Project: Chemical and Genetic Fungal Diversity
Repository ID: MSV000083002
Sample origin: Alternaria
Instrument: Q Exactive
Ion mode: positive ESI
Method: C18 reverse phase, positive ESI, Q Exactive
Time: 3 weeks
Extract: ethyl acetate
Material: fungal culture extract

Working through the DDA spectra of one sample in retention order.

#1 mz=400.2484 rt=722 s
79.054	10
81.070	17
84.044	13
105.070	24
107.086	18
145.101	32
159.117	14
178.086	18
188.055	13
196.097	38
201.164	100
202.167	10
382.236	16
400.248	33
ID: Level 3: C24H33NO4 | [M+H]+ | Altersetin or isomer | C(=CC=CC)C1C=CC2CC(C)CCC2C1(C)C(O)=C1C(=O)C(C(C)O)N=C1O Alternative with the same formula: CC=CC=CC1C=CC2CC(C)CCC2C1(C)C(=O)c1c(O)[nH]c(C(C)O)c1O.
Annotated peaks: 400.248 = precursor; 201.164 = C15H21+ loss of C9H13NO4; 196.097 = C10H14NO3+; 178.086 = C10H12NO2+; 159.117 = C12H15+; 145.101 = C11H13+; 107.086 = C8H11+; 105.070 = C8H9+; 84.044 = C4H6NO+; 81.070 = C6H9+; 79.054 = C6H7+

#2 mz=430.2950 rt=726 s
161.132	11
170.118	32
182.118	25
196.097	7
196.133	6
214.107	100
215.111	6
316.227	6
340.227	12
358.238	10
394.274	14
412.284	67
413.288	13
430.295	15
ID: [M+H]+ of C26H39NO4; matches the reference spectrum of CCC(C)c1c(O)c(C(=O)C2C3C(C)CC(C)CC3C=CC2C2(C)OC2C)c(O)n1C.
Annotated peaks: 430.295 = precursor; 412.284 = C26H38NO3+ loss of H2O; 394.274 = C26H36NO2+ loss of 2 H2O; 358.238 = C22H32NO3+ (*C1C=CC2CC(C)CC(C)C2C1C(=O)c1c(O)c(C(C)CC)n(C)c1O); 340.227 = C22H30NO2+ loss of C4H10O2; 316.227 = C20H30NO2+ loss of C6H10O2; 214.107 = C10H16NO4+; 196.133 = C11H18NO2+; 196.097 = C10H14NO3+ (*C(=O)c1c(O)c(C(C)CC)n(C)c1O); 182.118 = C10H16NO2+; 170.118 = C9H16NO2+ (*c1c(O)c(C(C)CC)n(C)c1O); 161.132 = C12H17+

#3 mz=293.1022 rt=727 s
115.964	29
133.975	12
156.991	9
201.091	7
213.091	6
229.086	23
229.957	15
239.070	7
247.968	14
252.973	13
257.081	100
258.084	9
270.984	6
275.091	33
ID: Level 3: C15H16O6 | [M+H]+ | Altenuene or isomer | COc1cc(O)c2c(c1)C1=CC(O)C(O)CC1(C)OC2=O.
Annotated peaks: 275.091 = C15H15O5+ loss of H2O; 257.081 = C15H13O4+ loss of 2 H2O; 239.070 = C15H11O3+ loss of 3 H2O; 229.086 = C14H13O3+ loss of CH2O2 + H2O; 213.091 = C14H13O2+ loss of CH4O4; 201.091 = C13H13O2+ loss of C2H4O4

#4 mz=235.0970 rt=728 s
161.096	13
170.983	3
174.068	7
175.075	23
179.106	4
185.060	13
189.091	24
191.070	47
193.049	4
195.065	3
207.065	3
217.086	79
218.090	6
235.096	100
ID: C13H15O4+; most likely C13H14O4 as [M+H]+. No structure assigned. (p = 0.84).
Annotated peaks: 235.096 = precursor; 217.086 = C13H13O3+ loss of H2O; 207.065 = C11H11O4+ loss of C2H4; 195.065 = C10H11O4+ loss of C3H4; 193.049 = C10H9O4+ loss of C3H6; 191.070 = C11H11O3+ loss of C2H4O; 189.091 = C12H13O2+ loss of CH2O2; 185.060 = C12H9O2+ loss of CH6O2; 179.106 = C11H15O2+ loss of C2O2; 175.075 = C11H11O2+ loss of C2H4O2; 161.096 = C11H13O+ loss of C2H2O3

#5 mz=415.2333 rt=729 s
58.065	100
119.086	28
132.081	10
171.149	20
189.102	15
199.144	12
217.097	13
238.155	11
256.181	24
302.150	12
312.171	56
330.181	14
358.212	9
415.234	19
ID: Tentative: Tentoxin (C22H30N4O4, [M+H]+), C(C(C)C)C1NC(=O)C(C)N(C)C(=O)CNC(=O)C(=Cc2ccccc2)N(C)C1=O, or a close isomer.
Annotated peaks: 415.234 = precursor; 358.212 = C20H28N3O3+ loss of C2H3NO; 330.181 = C18H24N3O3+ loss of C4H7NO; 312.171 = C18H22N3O2+ loss of C4H9NO2; 302.150 = C16H20N3O3+ loss of C6H11NO; 256.181 = C16H22N3+ loss of C6H9NO4; 238.155 = C12H20N3O2+ loss of C10H11NO2; 217.097 = C12H13N2O2+ loss of C10H18N2O2; 199.144 = C10H19N2O2+; 189.102 = C11H13N2O+; 171.149 = C9H19N2O+; 132.081 = C9H10N+; 58.065 = C3H8N+

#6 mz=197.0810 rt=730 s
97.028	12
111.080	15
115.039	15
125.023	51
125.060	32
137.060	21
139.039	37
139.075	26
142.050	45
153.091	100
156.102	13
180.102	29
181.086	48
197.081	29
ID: The ion is C10H13O4+. (p = 0.99).
Annotated peaks: 197.081 = precursor; 153.091 = C9H13O2+ loss of CO2; 139.075 = C8H11O2+ loss of C2H2O2; 139.039 = C7H7O3+ loss of C3H6O; 137.060 = C8H9O2+ loss of C2H4O2; 125.060 = C7H9O2+ loss of C3H4O2; 125.023 = C6H5O3+ loss of C4H8O; 115.039 = C5H7O3+ loss of C5H6O; 111.080 = C7H11O+ loss of C3H2O3; 97.028 = C5H5O2+ loss of C5H8O2

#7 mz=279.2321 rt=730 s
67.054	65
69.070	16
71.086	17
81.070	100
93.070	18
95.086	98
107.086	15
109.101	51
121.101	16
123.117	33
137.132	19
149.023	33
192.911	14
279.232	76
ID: The ion is C18H31O2+. May be an in-source fragment. (p = 1.00).
Annotated peaks: 279.232 = precursor; 137.132 = C10H17+ loss of C8H14O2; 123.117 = C9H15+ loss of C9H16O2; 121.101 = C9H13+ loss of C9H18O2; 109.101 = C8H13+ loss of C10H18O2; 107.086 = C8H11+ loss of C10H20O2; 95.086 = C7H11+ loss of C11H20O2; 93.070 = C7H9+ loss of C11H22O2; 81.070 = C6H9+ loss of C12H22O2; 71.086 = C5H11+; 69.070 = C5H9+; 67.054 = C5H7+

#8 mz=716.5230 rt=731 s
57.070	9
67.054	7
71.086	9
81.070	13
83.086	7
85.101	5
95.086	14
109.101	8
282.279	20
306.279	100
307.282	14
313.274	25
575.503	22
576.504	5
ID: Lipid PE 34:2 (C39H74NO8P, [M+H]+); chains and positions are not fixed. (p = 0.95).
Annotated peaks: 575.503 = C37H67O4+ loss of C2H8NO4P; 313.274 = C19H37O3+; 306.279 = C20H36NO+; 282.279 = C18H36NO+; 109.101 = C8H13+; 95.086 = C7H11+; 85.101 = C6H13+; 83.086 = C6H11+; 81.070 = C6H9+; 71.086 = C5H11+; 67.054 = C5H7+; 57.070 = C4H9+
